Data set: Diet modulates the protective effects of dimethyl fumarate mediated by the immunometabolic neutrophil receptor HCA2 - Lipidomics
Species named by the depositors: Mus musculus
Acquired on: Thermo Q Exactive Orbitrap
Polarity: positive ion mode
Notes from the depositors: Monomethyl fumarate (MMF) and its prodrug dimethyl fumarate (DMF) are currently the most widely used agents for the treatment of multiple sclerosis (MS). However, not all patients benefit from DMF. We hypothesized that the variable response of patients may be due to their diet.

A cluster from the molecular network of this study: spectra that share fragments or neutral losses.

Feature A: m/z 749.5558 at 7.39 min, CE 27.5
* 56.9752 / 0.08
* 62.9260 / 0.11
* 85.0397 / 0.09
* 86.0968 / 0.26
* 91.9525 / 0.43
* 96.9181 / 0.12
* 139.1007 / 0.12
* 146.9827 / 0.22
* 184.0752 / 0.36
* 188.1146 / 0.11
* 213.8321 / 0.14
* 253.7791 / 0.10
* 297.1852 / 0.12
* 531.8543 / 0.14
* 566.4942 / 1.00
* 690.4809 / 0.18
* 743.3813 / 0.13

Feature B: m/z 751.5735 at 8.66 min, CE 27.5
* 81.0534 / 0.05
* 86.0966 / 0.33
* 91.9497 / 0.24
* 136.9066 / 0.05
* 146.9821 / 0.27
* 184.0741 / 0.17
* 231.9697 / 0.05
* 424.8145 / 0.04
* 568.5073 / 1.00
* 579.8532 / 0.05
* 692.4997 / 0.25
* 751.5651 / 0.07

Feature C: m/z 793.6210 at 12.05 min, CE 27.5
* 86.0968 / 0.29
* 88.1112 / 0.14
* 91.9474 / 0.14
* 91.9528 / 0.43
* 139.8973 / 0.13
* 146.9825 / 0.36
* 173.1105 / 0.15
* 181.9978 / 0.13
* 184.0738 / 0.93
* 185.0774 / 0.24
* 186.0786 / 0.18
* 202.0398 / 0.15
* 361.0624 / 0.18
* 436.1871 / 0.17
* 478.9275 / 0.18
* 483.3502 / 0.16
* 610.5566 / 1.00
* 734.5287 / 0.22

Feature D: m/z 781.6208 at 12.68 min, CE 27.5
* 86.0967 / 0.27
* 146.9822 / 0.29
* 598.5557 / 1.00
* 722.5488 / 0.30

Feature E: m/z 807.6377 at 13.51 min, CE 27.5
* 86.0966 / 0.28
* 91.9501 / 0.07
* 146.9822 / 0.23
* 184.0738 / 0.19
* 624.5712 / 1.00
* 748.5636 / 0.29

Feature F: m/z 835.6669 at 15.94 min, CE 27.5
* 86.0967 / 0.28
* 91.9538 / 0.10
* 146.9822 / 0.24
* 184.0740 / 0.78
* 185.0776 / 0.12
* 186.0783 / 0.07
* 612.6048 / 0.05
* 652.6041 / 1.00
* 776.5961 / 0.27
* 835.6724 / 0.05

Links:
E = D +C2H2 (26.0169)
D = B +C2H6 (30.0473)
F = E +C2H4 (28.0293)
E = A +C4H10 (58.0818)
F = C +C3H6 (42.0459)

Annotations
D: Likely formula C43H87N2O6P ([M+Na]+, ion C43H87N2NaO6P+). Likely class: Sphingolipids.
E: [M+Na]+ of SM 40:2;O2, C45H89N2O6P.
B: Likely formula C41H81N2O6P ([M+Na]+, ion C41H81N2NaO6P+).
F: Likely formula C47H93N2O6P ([M+Na]+, ion C47H93N2NaO6P+).
A: [M+Na]+ of SM 36:3;O2, C41H79N2O6P.
C: The ion is C44H87N2NaO6P+. This ion alone may not settle the call.
